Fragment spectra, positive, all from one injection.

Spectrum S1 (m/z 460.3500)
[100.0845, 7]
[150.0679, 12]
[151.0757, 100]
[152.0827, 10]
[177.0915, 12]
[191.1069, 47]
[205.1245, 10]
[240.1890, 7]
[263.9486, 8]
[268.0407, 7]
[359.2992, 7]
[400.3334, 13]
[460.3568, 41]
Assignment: No annotation. Retention time: 544 s.

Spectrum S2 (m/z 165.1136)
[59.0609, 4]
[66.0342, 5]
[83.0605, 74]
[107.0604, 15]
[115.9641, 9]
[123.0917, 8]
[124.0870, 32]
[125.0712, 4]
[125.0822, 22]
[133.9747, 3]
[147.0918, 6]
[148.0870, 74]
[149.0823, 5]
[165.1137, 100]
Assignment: Composition C8H13N4+; not identified further. Retention time: 706 s.

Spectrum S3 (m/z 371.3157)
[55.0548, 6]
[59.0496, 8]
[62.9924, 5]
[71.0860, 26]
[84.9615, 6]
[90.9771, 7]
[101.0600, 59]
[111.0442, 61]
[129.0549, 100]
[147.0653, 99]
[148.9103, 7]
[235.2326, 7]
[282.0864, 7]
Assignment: Formula C22H42O4, ion [M+H]+. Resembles Di(2-ethylhexyl) adipate (C(C)CCC(CC)COC(=O)CCCCC(=O)OCC(CC)CCCC) but not peak for peak; possibly an isomer. Retention time: 540 s.

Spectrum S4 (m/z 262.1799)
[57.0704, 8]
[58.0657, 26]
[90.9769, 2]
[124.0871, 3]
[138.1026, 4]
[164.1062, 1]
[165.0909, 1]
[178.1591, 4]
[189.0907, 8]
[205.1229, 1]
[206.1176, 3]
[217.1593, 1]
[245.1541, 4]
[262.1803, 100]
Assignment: Assigned ions: 245.1541 C16H21O2+, 206.1176 C12H16NO2+, 189.0907 C12H13O2+, 178.1591 C12H20N+, 58.0657 C3H8N+, 57.0704 C4H9+. Composition C16H24NO2+; not identified further. Retention time: 706 s.

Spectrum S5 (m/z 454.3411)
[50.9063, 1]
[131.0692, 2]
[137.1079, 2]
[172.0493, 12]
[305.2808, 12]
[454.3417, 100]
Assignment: No confident match or formula. Retention time: 508 s.

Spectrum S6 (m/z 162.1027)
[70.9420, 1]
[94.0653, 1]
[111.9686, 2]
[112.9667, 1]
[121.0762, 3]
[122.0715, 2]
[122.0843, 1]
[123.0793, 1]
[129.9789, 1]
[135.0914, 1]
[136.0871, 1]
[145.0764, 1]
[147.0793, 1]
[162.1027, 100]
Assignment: Composition C9H12N3+; not identified further. Retention time: 707 s.

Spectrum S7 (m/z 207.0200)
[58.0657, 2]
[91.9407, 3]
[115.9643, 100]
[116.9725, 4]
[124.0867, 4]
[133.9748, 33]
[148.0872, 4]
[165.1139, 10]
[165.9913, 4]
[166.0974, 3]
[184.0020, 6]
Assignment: No annotation. Retention time: 609 s.

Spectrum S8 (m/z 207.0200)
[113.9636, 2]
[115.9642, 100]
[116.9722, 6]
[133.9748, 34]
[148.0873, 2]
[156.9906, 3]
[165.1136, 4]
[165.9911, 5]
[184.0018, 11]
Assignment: Not annotated. Retention time: 546 s.

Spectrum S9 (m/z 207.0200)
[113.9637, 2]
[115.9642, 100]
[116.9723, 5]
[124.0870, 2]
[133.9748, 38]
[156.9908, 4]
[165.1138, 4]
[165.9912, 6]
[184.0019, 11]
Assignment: No annotation. Retention time: 515 s.

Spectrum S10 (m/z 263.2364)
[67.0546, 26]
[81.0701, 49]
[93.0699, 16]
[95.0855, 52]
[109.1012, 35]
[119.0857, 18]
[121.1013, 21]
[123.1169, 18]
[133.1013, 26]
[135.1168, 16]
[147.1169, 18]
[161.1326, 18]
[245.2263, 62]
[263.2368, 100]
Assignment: Fragments: 245.2263 C18H29+, 95.0855 C7H11+, 81.0701 C6H9+. Composition C18H31O+; not identified further. Class: Fatty Acyls. Retention time: 530 s.

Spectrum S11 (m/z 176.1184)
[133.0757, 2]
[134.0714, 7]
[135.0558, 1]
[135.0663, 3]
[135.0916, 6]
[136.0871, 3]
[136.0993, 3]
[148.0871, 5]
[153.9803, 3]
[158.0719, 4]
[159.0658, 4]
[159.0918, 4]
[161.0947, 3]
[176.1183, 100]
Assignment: Composition C10H14N3+; not identified further. Retention time: 707 s.

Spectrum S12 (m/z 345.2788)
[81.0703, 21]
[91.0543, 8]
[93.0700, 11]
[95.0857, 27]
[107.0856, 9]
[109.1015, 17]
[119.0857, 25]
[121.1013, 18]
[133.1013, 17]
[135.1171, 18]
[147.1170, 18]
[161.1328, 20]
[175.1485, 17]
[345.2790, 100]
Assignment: Composition C23H37O2+; not identified further. Retention time: 528 s.

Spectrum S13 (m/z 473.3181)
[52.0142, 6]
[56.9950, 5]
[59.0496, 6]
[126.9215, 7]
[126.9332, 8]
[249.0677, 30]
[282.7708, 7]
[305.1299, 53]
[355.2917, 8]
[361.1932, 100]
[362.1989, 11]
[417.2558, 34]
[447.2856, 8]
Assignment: Peaks explained: 417.2558 C25H38O3P+, 361.1932 C21H30O3P+, 305.1299 C17H22O3P+, 249.0677 C13H14O3P+. C29H46O3P+; most likely C29H45O3P as [M+H]+. No structure assigned. Class: Benzene and substituted derivatives. Retention time: 543 s.
Structure candidates for C29H45O3P [M+H]+, most likely first: CC(C)(C)c1ccc(OP(C)(=O)Oc2ccc(C(C)(C)C)cc2C(C)(C)C)c(C(C)(C)C)c1 (25%); bis(2,4-ditert-butylphenyl) methyl phosphite, COP(Oc1ccc(C(C)(C)C)cc1C(C)(C)C)Oc1ccc(C(C)(C)C)cc1C(C)(C)C (14%); Cc1cc(C(C)(C)C)c(OP(O)Oc2ccc(C(C)(C)C)cc2C(C)(C)C)c(C(C)(C)C)c1 (11%); something else (50%)

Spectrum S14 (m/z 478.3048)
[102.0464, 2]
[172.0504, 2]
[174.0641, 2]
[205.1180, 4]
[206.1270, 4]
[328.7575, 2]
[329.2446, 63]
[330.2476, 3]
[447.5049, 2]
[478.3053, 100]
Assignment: Not annotated. Retention time: 511 s.

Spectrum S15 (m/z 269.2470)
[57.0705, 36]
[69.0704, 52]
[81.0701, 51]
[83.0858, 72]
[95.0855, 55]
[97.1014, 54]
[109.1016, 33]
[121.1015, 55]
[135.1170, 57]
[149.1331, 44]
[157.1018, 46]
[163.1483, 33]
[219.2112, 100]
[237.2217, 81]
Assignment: Composition C17H33O2+; not identified further. Class: Fatty Acyls. Retention time: 523 s.
Structure candidates for C17H34O3 [M+H-H2O]+, most likely first: methyl 7-hydroxyhexadecanoate, CCCCCCCCCC(O)CCCCCC(=O)OC (7%); methyl 10-hydroxyhexadecanoate, CCCCCCC(O)CCCCCCCCC(=O)OC (7%); methyl 8-hydroxyhexadecanoate, CCCCCCCCC(O)CCCCCCC(=O)OC (6%); methyl 6-hydroxyhexadecanoate, CCCCCCCCCCC(O)CCCCC(=O)OC (5%); methyl 9-hydroxyhexadecanoate, CCCCCCCC(O)CCCCCCCC(=O)OC (3%); something else (72%)

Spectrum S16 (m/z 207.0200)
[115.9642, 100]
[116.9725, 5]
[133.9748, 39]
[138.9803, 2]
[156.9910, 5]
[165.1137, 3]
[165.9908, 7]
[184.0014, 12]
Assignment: No annotation. Retention time: 576 s.

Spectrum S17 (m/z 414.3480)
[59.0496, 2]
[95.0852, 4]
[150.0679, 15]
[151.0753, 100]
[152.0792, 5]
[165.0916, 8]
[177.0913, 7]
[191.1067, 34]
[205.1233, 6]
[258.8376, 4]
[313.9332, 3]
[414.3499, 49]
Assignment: Unassigned. Retention time: 508 s.

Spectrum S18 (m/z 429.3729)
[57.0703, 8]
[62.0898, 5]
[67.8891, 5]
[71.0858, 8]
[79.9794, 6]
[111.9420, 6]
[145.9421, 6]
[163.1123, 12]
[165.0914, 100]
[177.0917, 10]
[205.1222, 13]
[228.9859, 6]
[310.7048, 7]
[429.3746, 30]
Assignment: Fragment formulas: 205.1222 C13H17O2+, 165.0914 C10H13O2+. Composition C29H49O2+; not identified further. Class: Prenol lipids. Retention time: 585 s.
Structure candidates, most likely first: Cc1c(C)c2c(c(C)c1O)CCC(C)(C=CCC(C)CCCC(C)CCCC(C)C)O2 as [M+H]+ (25%); 13-hydroxy-alpha-tocopherol, Cc1c(C)c2c(c(C)c1O)CCC(C)(CCCC(C)CCCC(C)CCCC(C)CO)O2 as [M+H-H2O]+ (5%); C=C(C)C(CCC(C)CCCC(C)C)CCC1(C)CCc2c(C)c(O)c(C)c(C)c2O1 as [M+H]+ (4%); Cc1c(C)c2c(c(C)c1O)CCC(C)(CCCC(C)CCCC(C)CCCC(C)(C)O)O2 as [M+H-H2O]+ (4%); something else (62%)

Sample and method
Organism: Mus musculus
Instrument: Q Exactive
Preparation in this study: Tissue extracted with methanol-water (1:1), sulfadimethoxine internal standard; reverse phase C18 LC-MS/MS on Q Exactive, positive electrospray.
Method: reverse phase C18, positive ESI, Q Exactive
Extract: methanol-water (1:1)
Study: ABX 3D Mouse Plates 1-16
